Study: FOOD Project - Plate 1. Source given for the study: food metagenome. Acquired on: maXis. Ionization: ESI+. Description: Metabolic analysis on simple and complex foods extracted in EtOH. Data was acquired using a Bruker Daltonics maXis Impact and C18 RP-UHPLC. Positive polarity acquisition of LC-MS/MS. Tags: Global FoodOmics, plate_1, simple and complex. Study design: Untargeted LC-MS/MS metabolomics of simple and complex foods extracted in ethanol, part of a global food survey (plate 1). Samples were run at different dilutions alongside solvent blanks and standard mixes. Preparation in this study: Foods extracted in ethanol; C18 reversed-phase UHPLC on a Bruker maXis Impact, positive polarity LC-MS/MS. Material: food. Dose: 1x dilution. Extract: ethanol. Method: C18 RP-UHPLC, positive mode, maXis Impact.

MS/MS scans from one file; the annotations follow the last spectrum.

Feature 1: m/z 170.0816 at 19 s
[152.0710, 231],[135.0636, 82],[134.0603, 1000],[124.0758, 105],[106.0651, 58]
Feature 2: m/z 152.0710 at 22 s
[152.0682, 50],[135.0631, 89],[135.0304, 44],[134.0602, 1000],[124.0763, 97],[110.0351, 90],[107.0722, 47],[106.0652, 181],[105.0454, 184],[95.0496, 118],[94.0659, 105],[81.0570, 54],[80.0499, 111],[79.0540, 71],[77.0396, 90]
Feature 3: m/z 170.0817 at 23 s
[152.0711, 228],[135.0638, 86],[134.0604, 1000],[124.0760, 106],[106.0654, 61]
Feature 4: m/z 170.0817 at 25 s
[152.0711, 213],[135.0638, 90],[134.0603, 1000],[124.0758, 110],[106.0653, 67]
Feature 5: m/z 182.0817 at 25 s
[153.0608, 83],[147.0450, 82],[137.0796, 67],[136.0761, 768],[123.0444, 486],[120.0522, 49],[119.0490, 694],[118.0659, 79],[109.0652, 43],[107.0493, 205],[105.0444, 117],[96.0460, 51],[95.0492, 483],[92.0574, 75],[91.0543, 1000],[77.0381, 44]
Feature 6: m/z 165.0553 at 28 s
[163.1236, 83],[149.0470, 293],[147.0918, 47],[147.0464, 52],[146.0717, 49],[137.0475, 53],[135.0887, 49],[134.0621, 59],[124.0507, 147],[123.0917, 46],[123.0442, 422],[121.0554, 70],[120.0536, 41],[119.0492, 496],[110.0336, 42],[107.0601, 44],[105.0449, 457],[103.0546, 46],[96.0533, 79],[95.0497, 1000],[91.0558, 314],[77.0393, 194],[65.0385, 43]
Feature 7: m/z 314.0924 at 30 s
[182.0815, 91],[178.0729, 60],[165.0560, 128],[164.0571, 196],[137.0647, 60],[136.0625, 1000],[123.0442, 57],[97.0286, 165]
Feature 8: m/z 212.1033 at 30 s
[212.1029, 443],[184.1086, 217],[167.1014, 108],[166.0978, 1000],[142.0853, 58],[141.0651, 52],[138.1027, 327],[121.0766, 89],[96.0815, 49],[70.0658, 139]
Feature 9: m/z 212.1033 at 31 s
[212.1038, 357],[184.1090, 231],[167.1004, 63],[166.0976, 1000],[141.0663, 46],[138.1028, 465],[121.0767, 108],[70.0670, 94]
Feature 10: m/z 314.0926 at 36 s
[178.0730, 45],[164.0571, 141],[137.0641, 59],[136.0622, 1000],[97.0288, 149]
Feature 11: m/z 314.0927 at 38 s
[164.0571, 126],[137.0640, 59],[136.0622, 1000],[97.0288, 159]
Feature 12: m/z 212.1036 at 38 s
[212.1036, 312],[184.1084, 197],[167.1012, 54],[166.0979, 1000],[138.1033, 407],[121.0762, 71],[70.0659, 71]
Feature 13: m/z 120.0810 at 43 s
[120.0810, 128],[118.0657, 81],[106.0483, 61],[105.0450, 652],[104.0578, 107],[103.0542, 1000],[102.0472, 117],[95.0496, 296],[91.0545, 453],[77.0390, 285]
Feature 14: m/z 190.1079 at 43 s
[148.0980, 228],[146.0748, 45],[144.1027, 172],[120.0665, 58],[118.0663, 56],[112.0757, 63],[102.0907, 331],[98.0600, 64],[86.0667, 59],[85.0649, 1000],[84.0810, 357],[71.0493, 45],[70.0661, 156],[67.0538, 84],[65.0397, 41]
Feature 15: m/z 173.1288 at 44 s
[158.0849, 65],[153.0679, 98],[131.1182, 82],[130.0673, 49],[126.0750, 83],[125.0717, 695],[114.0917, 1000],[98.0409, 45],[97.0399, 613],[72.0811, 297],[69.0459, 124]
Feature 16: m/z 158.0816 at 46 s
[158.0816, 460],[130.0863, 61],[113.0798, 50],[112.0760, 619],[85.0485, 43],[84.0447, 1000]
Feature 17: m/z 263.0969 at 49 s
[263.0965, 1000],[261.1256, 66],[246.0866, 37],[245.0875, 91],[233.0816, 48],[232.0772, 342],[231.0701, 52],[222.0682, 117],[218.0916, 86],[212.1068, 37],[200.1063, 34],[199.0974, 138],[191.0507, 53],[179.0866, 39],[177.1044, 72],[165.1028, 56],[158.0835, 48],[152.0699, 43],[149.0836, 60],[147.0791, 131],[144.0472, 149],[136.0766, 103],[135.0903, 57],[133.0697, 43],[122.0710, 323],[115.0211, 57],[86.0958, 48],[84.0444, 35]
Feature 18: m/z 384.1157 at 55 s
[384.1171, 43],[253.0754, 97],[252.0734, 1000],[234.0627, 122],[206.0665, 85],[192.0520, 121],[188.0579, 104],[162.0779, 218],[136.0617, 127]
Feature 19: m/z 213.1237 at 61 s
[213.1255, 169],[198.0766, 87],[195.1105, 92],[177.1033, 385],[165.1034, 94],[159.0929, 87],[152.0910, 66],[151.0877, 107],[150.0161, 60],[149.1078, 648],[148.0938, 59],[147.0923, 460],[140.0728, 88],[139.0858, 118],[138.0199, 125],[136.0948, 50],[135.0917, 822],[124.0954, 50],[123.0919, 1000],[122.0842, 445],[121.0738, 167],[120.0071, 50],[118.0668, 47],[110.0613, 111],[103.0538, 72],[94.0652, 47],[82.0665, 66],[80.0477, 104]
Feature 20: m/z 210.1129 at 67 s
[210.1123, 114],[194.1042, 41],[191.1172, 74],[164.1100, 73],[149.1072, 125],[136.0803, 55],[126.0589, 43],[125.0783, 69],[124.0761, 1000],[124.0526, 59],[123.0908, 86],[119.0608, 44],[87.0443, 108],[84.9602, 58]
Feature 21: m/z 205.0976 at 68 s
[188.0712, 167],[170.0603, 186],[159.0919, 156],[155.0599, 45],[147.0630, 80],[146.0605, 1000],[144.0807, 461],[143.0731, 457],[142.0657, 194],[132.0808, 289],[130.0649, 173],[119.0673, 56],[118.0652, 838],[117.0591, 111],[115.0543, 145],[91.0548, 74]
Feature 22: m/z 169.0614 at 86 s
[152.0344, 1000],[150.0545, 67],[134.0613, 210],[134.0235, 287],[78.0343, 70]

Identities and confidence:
1 (170.0816): Neutral formula C8H11NO3 ([M+H]+); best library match pyridoxine, SMILES Cc1ncc(CO)c(CO)c1O.
2 (152.0710): The ion is C8H10NO2+.
3 (170.0817): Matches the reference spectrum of pyridoxine. Formula C8H11NO3, ion [M+H]+, structure Cc1ncc(CO)c(CO)c1O.
4 (170.0817): pyridoxine, C8H11NO3, [M+H]+, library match (level 2). SMILES Cc1ncc(CO)c(CO)c1O
5 (182.0817): [M+H]+, C9H11NO3, NC(Cc1ccc(O)cc1)C(=O)O, Tyrosine [level 2]
6 (165.0553): The ion is C9H9O3+. This ion alone may not settle the call.
7 (314.0924): [M+H]+ of C11H15N5O4S. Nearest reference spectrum 5'-Deoxy-5'-(methylsulfinyl)adenosine, CS(=O)CC1OC(n2cnc3c(N)ncnc32)C(O)C1O; the fit is partial, so an isomer is as likely.
8 (212.1033): Likely formula C9H13N3O3 ([M+H]+, ion C9H14N3O3+).
9 (212.1033): Likely formula C9H13N3O3 ([M+H]+, ion C9H14N3O3+).
10 (314.0926): Peaks explained: 164.0571 C6H6N5O+, 136.0622 C5H6N5+, 97.0288 C5H5O2+. [M+H]+, C11H15N5O4S, CS(=O)CC1OC(n2cnc3c(N)ncnc32)C(O)C1O, 5'-Deoxy-5'-(methylsulfinyl)adenosine [level 2]
11 (314.0927): C11H15N5O4S, seen as [M+H]+. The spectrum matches 5'-Deoxy-5'-(methylsulfinyl)adenosine, CS(=O)CC1OC(n2cnc3c(N)ncnc32)C(O)C1O (MSI level 2).
12 (212.1036): Likely formula C9H13N3O3 ([M+H]+, ion C9H14N3O3+). Class: Carboxylic acids and derivatives.
13 (120.0810): The ion is C8H10N+.
14 (190.1079): The ion is C8H16NO4+.
15 (173.1288): Likely formula C8H16N2O2 ([M+H]+, ion C8H17N2O2+). Class: Carboxylic acids and derivatives.
Chance of each structure for C8H16N2O2 [M+H]+: N-(4-acetamidobutyl)acetamide, CC(=O)NCCCCNC(C)=O, p=14% | something else, p=86%
16 (158.0816): The ion is C7H12NO3+.
17 (263.0969): Ion formula probably C12H15N4OS+. This ion alone may not settle the call.
18 (384.1157): C14H17N5O8, seen as [M+H]+. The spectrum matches S-N6-succinyladenosine, O=C(O)CC(Nc1ncnc2c1ncn2C1OC(CO)C(O)C1O)C(=O)O (MSI level 2).
19 (213.1237): Likely formula C10H16N2O3 ([M+H]+, ion C10H17N2O3+).
Chance of each structure for C10H16N2O3 [M+H]+: 4-(5,6-dimethylpyrazin-2-yl)butane-1,2,3-triol, Cc1ncc(CC(O)C(O)CO)nc1C, p=13% | Cc1cnc(C)c(CC(O)C(O)CO)n1 (in silico), p=6% | Cc1cnc(CC(O)C(O)CO)c(C)n1 (in silico), p=3% | something else, p=78%
20 (210.1129): Likely formula C11H15NO3 ([M+H]+, ion C11H16NO3+).
21 (205.0976): [M+H]+ of Tryptophan (C11H12N2O2); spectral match. NC(Cc1c[nH]c2ccccc12)C(=O)O
22 (169.0614): The ion is C7H9N2O3+.
Chance of each structure for C7H8N2O3 [M+H]+: 3-hydrazinyl-4-hydroxybenzoic acid, NNc1cc(C(=O)O)ccc1O, p=16% | 5-hydrazinyl-2-hydroxybenzoic acid, NNc1ccc(O)c(C(=O)O)c1, p=5% | NNc1c(O)cccc1C(=O)O (in silico), p=4% | 3-hydrazinyl-2-hydroxybenzoic acid, NNc1cccc(C(=O)O)c1O, p=4% | something else, p=71%
